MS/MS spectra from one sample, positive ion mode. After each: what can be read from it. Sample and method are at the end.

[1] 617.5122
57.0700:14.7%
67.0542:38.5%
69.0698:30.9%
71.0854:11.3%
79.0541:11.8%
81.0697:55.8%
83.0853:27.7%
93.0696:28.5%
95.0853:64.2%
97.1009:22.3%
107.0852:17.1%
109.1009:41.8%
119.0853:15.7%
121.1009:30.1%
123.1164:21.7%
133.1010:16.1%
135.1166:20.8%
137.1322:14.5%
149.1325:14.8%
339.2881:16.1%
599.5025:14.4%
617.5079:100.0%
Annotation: Level 3: related to DG 36:2, with -H4 (-4.0313 Da). Formula C39H68O5, [M+H]+. Reads as four fewer hydrogens (two more double bonds or rings). The link is tentative. RT = 9.4 min.
Peak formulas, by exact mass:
- 617.5079 C39H69O5+ (precursor)
- 149.1325 C11H17+
- 137.1322 C10H17+
- 135.1166 C10H15+
- 133.1010 C10H13+
- 123.1164 C9H15+
- 121.1009 C9H13+
- 119.0853 C9H11+
- 109.1009 C8H13+
- 107.0852 C8H11+
- 97.1009 C7H13+
- 95.0853 C7H11+
- 93.0696 C7H9+
- 83.0853 C6H11+
- 81.0697 C6H9+
- 79.0541 C6H7+
- 71.0854 C5H11+
- 69.0698 C5H9+
- 67.0542 C5H7+
- 57.0700 C4H9+

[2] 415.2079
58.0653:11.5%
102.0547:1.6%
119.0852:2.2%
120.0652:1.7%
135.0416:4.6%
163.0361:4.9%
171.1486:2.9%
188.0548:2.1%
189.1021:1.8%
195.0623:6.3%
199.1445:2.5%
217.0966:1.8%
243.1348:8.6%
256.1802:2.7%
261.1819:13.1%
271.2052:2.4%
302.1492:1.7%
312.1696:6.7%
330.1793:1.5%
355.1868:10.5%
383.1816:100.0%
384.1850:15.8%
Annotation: Ion C22H32NaO6+, likely [M+Na]+ of C22H32O6; structure open. (p = 0.97). RT = 5.5 min.
Peak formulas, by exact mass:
- 383.1816 C21H28NaO5+ (CH4O lost)
- 355.1868 C20H28NaO4+ (C2H4O2 lost)
- 261.1819 C15H26NaO2+
- 243.1348 C14H20NaO2+
- 195.0623 C8H12NaO4+
- 163.0361 C7H8NaO3+
- 135.0416 C6H8NaO2+

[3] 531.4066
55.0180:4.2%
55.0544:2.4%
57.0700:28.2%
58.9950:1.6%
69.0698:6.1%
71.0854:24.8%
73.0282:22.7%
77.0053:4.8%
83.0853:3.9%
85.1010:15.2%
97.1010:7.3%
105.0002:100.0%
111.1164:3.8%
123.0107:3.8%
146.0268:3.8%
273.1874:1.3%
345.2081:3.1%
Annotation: The ion is C30H59O5S+. (p = 1.00). RT = 10.1 min.
Peak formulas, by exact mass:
- 105.0002 C3H5O2S+
- 97.1010 C7H13+
- 85.1010 C6H13+
- 77.0053 C2H5OS+
- 73.0282 C3H5O2+
- 71.0854 C5H11+
- 69.0698 C5H9+
- 57.0700 C4H9+
- 55.0180 C3H3O+

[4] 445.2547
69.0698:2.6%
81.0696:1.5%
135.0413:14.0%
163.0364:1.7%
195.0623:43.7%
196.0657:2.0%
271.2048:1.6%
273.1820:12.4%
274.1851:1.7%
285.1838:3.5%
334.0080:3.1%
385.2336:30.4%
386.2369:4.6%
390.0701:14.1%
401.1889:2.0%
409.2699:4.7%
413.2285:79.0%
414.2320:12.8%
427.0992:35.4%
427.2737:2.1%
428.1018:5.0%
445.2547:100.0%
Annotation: Ion C24H38NaO6+, likely [M+Na]+ of C24H38O6; structure open. (p = 1.00). RT = 6.8 min.
Peak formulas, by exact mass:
- 445.2547 C24H38NaO6+ (precursor)
- 413.2285 C23H34NaO5+ (CH4O lost)
- 385.2336 C22H34NaO4+ (C2H4O2 lost)
- 285.1838 C19H25O2+
- 273.1820 C16H26NaO2+
- 195.0623 C8H12NaO4+
- 135.0413 C6H8NaO2+

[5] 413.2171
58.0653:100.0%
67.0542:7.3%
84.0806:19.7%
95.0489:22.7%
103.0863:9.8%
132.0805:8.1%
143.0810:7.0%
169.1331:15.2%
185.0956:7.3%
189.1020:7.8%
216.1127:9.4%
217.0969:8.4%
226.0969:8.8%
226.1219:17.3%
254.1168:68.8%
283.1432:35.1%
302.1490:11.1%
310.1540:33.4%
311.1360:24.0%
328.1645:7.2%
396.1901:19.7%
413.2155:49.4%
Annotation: The ion is C22H29N4O4+. Likely class: Carboxylic acids and derivatives. (p = 0.99). RT = 3.6 min.
Peak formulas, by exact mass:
- 413.2155 C22H29N4O4+ (precursor)
- 396.1901 C22H26N3O4+ (NH3 lost)
- 328.1645 C18H22N3O3+ (C4H7NO lost)
- 310.1540 C18H20N3O2+
- 302.1490 C16H20N3O3+
- 283.1432 C17H19N2O2+
- 254.1168 C16H16NO2+
- 226.1219 C15H16NO+
- 226.0969 C13H12N3O+
- 217.0969 C12H13N2O2+
- 216.1127 C12H14N3O+
- 189.1020 C11H13N2O+
- 185.0956 C13H13O+
- 169.1331 C9H17N2O+
- 143.0810 C6H11N2O2+
- 132.0805 C9H10N+
- 103.0863 C4H11N2O+
- 95.0489 C6H7O+
- 84.0806 C5H10N+
- 67.0542 C5H7+
- 58.0653 C3H8N+

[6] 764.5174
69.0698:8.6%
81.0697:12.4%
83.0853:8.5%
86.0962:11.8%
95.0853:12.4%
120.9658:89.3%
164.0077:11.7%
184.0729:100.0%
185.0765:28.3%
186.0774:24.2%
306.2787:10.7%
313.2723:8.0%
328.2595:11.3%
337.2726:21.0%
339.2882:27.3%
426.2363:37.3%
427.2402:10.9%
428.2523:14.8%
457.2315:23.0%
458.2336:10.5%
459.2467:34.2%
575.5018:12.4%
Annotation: The ion is C41H76NNaO8P+. Likely class: Glycerophospholipids. This ion alone may not settle the call. (p = 0.95). RT = 9.4 min.
Peak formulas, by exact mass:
- 459.2467 C21H41NaO7P+
- 457.2315 C21H39NaO7P+
- 428.2523 C20H40NNaO5P+
- 426.2363 C20H38NNaO5P+
- 339.2882 C21H39O3+
- 337.2726 C21H37O3+
- 328.2595 C20H35NNaO+
- 313.2723 C19H37O3+
- 306.2787 C20H36NO+
- 164.0077 C2H8NNaO4P+
- 95.0853 C7H11+
- 86.0962 C5H12N+
- 83.0853 C6H11+
- 81.0697 C6H9+
- 69.0698 C5H9+

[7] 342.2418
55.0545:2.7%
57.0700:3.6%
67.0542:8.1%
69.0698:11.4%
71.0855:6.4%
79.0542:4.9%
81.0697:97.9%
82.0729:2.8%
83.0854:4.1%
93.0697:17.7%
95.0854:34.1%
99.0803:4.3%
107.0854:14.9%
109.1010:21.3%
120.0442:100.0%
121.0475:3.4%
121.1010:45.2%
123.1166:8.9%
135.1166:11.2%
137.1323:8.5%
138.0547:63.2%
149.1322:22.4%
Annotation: The ion is C22H32NO2+. Likely class: Prenol lipids. (p = 1.00). RT = 8.3 min.
Peak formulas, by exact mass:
- 149.1322 C11H17+
- 138.0547 C7H8NO2+
- 137.1323 C10H17+
- 135.1166 C10H15+
- 123.1166 C9H15+
- 121.1010 C9H13+
- 120.0442 C7H6NO+
- 109.1010 C8H13+
- 107.0854 C8H11+
- 99.0803 C6H11O+
- 95.0854 C7H11+
- 93.0697 C7H9+
- 83.0854 C6H11+
- 81.0697 C6H9+
- 79.0542 C6H7+
- 71.0855 C5H11+
- 69.0698 C5H9+
- 67.0542 C5H7+

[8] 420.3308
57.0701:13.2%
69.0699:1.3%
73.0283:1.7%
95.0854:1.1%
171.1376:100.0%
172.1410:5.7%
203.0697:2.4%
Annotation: The ion is C22H46NO6+. (p = 1.00). RT = 8.2 min.
Peak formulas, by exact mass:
- 171.1376 C10H19O2+
- 57.0701 C4H9+

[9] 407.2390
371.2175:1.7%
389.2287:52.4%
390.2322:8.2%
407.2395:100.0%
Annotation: Ion C21H36NaO6+, likely [M+Na]+ of C21H36O6; structure open. (p = 0.99). RT = 3.5 min.
Chance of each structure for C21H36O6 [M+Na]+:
- dihydrostemphyloxin I, CCC(CO)C1C(C)(O)C(=O)C2CC(C)(O)CC(C)C2C1(C)C(=O)CCO (15%)
- Dihydrosarcostin, CC(O)C1(O)CCC2(O)C3(O)CCC4CC(O)CCC4(C)C3CC(O)C12C (4%)
- none of these (81%)
Peak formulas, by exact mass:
- 407.2395 C21H36NaO6+ (precursor)
- 389.2287 C21H34NaO5+ (H2O lost)

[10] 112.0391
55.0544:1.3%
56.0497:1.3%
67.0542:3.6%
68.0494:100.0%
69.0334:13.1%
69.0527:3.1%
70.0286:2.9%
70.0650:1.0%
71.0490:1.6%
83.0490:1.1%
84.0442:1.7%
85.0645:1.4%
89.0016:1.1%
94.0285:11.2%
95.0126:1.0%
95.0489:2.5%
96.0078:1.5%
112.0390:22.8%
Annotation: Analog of 3-Furoic acid (O=C(O)c1ccoc1); mass difference -0.9840, +HN -O. So [M+H]+ of C5H5NO2. Most simply O replaced by NH (such as acid to amide), position undetermined. The link is tentative. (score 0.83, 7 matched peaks). RT = 0.5 min.
Peak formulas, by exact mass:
- 112.0390 C5H6NO2+ (precursor)
- 95.0126 C5H3O2+ (NH3 lost)
- 94.0285 C5H4NO+ (H2O lost)
- 70.0286 C3H4NO+ (C2H2O lost)
- 69.0334 C4H5O+ (HNCO lost)
- 68.0494 C4H6N+ (CO2 lost)
- 56.0497 C3H6N+ (C2O2 lost)

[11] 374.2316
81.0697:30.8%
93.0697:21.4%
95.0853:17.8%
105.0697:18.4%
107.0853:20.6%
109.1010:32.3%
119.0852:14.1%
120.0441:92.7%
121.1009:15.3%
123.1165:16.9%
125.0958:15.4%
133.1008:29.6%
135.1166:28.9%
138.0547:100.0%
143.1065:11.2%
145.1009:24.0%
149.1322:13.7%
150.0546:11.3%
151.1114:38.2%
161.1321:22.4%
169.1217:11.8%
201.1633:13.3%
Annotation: The ion is C22H32NO4+. (p = 0.99). RT = 6.4 min.
Peak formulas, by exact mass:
- 201.1633 C15H21+
- 169.1217 C10H17O2+
- 161.1321 C12H17+
- 151.1114 C10H15O+
- 150.0546 C8H8NO2+
- 149.1322 C11H17+
- 145.1009 C11H13+
- 143.1065 C8H15O2+
- 138.0547 C7H8NO2+
- 135.1166 C10H15+
- 133.1008 C10H13+
- 125.0958 C8H13O+
- 123.1165 C9H15+
- 121.1009 C9H13+
- 120.0441 C7H6NO+
- 119.0852 C9H11+
- 109.1010 C8H13+
- 107.0853 C8H11+
- 105.0697 C8H9+
- 95.0853 C7H11+
- 93.0697 C7H9+
- 81.0697 C6H9+

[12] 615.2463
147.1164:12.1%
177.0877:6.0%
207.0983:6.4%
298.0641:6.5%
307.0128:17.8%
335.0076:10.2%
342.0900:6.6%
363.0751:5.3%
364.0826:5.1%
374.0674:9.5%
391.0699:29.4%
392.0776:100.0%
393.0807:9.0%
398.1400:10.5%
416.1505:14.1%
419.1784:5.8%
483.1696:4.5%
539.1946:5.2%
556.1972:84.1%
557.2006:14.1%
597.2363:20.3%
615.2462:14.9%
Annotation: Level 4: C36H33F3N2O4 | [M+H]+. RT = 4.5 min.
Peak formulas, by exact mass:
- 615.2462 C36H34F3N2O4+ (precursor)
- 597.2363 C36H32F3N2O3+ (H2O lost)
- 556.1972 C33H27F3N2O3+•
- 539.1946 C33H26F3N2O2+ (C3H8O2 lost)
- 483.1696 C29H24FN2O4+
- 416.1505 C28H20N2O2+•
- 398.1400 C28H18N2O+•
- 177.0877 C9H12F3+
- 147.1164 C11H15+

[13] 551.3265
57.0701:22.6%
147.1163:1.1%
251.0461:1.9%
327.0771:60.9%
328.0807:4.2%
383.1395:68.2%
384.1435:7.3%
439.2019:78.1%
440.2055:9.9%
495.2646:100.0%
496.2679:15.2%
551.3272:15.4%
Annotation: The ion is C34H48O4P+. Likely class: Organic phosphoric acids and derivatives. (p = 0.99). RT = 11.4 min.
Peak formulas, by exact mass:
- 551.3272 C34H48O4P+ (precursor)
- 495.2646 C30H40O4P+ (C4H8 lost)
- 439.2019 C26H32O4P+
- 383.1395 C22H24O4P+
- 327.0771 C18H16O4P+
- 57.0701 C4H9+

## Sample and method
Sample origin: Alternaria
Instrument: Q Exactive
Preparation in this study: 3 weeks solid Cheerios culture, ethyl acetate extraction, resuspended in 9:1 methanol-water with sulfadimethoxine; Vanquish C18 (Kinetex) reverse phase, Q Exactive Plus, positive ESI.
Extract: ethyl acetate
Method: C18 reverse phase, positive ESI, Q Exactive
Time: 3 weeks
Material: fungal culture extract
Project: Chemical and Genetic Fungal Diversity
MassIVE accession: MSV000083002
